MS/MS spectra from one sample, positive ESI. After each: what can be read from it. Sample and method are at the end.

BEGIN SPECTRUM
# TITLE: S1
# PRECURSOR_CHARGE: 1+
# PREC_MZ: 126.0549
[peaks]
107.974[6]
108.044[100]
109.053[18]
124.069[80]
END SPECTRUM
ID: Ion C6H8NO2+, likely [M+H]+ of C6H7NO2; structure open. Confidence 0.90. Elutes at 2.0 min.
Peaks: 108.044 C6H6NO+ loss of H2O

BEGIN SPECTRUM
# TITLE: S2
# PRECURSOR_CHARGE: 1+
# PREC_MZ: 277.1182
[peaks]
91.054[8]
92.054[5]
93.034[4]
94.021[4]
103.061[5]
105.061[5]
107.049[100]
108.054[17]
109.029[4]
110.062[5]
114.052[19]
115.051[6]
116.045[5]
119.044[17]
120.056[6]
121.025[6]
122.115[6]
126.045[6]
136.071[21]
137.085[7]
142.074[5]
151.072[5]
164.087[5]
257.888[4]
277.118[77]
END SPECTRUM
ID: Ion C14H17N2O4+, likely [M+H]+ of C14H16N2O4; structure open. Confidence 0.91. Elutes at 4.4 min.
Chance of each structure for C14H16N2O4 [M+H]+: cyclo(3-Hydroxy-Pro-Tyr), O=C1NC(Cc2ccc(O)cc2)C(=O)N2CC(O)CC12 (20%); none of these (80%)
Peaks: 91.054 C7H7+; 93.034 C6H5O+; 107.049 C7H7O+; 109.029 C6H5O2+; 115.051 C4H7N2O2+; 119.044 C3H7N2O3+; 121.025 C2H5N2O4+; 151.072 C4H11N2O4+; 277.118 precursor

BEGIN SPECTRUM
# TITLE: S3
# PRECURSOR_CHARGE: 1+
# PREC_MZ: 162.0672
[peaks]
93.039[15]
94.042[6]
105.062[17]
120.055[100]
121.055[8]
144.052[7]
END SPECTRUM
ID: Ion C8H8N3O+, likely [M+H]+ of C8H7N3O; structure open. Confidence 0.93. Elutes at 4.4 min.
Chance of each structure for C8H7N3O [M+H]+: 4-Acetylimidazo[4,5-c]pyridine, CC(=O)c1nccc2nc[nH]c12 (12%); 1-(7H-pyrrolo[2,3-d]pyrimidin-2-yl)ethanone, CC(=O)c1ncc2cc[nH]c2n1 (6%); none of these (82%)
Peaks: 120.055 C6H6N3+ loss of C2H2O

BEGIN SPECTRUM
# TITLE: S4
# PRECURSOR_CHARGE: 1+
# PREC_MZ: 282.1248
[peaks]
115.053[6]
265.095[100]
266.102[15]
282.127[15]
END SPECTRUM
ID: Composition C16H16N3O2+; not identified further. Confidence 0.97. Elutes at 6.2 min.
Peaks: 115.053 C9H7+; 265.095 C16H13N2O2+ loss of NH3

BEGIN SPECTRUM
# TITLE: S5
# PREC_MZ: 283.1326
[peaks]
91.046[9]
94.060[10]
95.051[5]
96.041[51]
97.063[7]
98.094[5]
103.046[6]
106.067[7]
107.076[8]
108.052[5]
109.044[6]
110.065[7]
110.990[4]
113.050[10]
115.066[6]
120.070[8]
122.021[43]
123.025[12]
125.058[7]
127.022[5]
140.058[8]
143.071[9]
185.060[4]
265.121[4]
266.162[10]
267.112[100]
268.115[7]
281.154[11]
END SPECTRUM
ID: Unassigned. Elutes at 8.3 min.

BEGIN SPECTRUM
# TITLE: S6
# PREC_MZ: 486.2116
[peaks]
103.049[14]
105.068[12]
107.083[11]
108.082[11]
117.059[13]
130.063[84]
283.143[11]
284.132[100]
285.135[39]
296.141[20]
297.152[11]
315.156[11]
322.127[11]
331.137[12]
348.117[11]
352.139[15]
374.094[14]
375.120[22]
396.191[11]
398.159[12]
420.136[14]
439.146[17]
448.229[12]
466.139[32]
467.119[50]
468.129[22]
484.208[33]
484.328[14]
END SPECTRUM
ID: Not annotated. Elutes at 10.0 min.

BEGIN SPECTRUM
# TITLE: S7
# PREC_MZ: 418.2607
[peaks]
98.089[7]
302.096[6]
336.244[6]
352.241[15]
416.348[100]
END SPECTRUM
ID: Unassigned. Elutes at 12.1 min.

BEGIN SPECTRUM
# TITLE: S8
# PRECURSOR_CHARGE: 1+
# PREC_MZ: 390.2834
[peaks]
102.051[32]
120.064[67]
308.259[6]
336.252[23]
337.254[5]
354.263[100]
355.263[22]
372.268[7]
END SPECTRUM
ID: Ion C20H40NO6+, likely [M+H]+ of C20H39NO6; structure open. Confidence 0.99. Elutes at 12.1 min.
Chance of each structure for C20H39NO6 [M+H]+: CC(O)C(NC(=O)CCCCCCCC(O)CCCCCCCO)C(=O)O (in silico) (6%); CC(O)C(NC(=O)CCCCCCCCC(O)CCCCCCO)C(=O)O (in silico) (4%); CCCCCCC(O)C(O)CCCCCCCC(=O)NC(C(=O)O)C(C)O (in silico) (4%); none of these (86%)
Peaks: 120.064 C4H10NO3+; 308.259 C19H34NO2+ loss of CH6O4; 336.252 C20H34NO3+ loss of 3 H2O; 354.263 C20H36NO4+ loss of 2 H2O; 372.268 C20H38NO5+ loss of H2O

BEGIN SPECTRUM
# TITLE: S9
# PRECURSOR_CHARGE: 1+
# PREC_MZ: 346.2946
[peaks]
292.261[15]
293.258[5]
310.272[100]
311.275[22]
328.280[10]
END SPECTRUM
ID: Ion C19H40NO4+, likely [M+H]+ of C19H39NO4; structure open. Confidence 0.93. Elutes at 12.4 min.
Peaks: 292.261 C19H34NO+ loss of 3 H2O; 310.272 C19H36NO2+ loss of 2 H2O; 328.280 C19H38NO3+ loss of H2O

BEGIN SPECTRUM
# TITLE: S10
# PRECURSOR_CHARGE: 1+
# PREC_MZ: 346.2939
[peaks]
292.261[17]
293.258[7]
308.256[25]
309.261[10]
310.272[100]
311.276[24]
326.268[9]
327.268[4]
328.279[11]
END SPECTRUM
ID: Ion C19H40NO4+, likely [M+H]+ of C19H39NO4; structure open. Confidence 0.91. Elutes at 13.2 min.
Peaks: 292.261 C19H34NO+ loss of 3 H2O; 310.272 C19H36NO2+ loss of 2 H2O

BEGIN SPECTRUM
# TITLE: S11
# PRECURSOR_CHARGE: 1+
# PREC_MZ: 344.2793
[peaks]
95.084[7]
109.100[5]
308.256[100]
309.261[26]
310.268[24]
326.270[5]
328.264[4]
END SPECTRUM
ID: Composition C19H38NO4+; not identified further. Confidence 0.96. Elutes at 13.4 min.
Peaks: 95.084 C7H11+; 109.100 C8H13+; 308.256 C19H34NO2+ loss of 2 H2O; 326.270 C19H36NO3+ loss of H2O

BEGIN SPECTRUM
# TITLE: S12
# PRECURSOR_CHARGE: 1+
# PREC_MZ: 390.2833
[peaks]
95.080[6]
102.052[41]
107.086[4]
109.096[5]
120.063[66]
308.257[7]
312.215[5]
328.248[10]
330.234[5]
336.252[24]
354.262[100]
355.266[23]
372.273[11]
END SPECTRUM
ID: Ion C20H40NO6+, likely [M+H]+ of C20H39NO6; structure open. Confidence 0.98. Elutes at 13.8 min.
Chance of each structure for C20H39NO6 [M+H]+: CC(O)C(NC(=O)CCCCCCCC(O)CCCCCCCO)C(=O)O (in silico) (6%); CC(O)C(NC(=O)CCCCCCCCC(O)CCCCCCO)C(=O)O (in silico) (4%); CCCCCCC(O)C(O)CCCCCCCC(=O)NC(C(=O)O)C(C)O (in silico) (4%); none of these (86%)
Peaks: 107.086 C8H11+; 120.063 C4H10NO3+; 308.257 C19H34NO2+ loss of CH6O4; 312.215 C17H30NO4+ loss of C3H10O2; 328.248 C18H34NO4+ loss of C2H6O2; 336.252 C20H34NO3+ loss of 3 H2O; 354.262 C20H36NO4+ loss of 2 H2O; 372.273 C20H38NO5+ loss of H2O

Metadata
Organism or sample type: Bacillus velezensis
Instrument: micrOTOF-Q II
Medium: A1 liquid medium
Extract: ethyl acetate
Method: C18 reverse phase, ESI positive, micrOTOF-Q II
Material: bacterial culture extract
Insecticidal activity class: C
Dataset: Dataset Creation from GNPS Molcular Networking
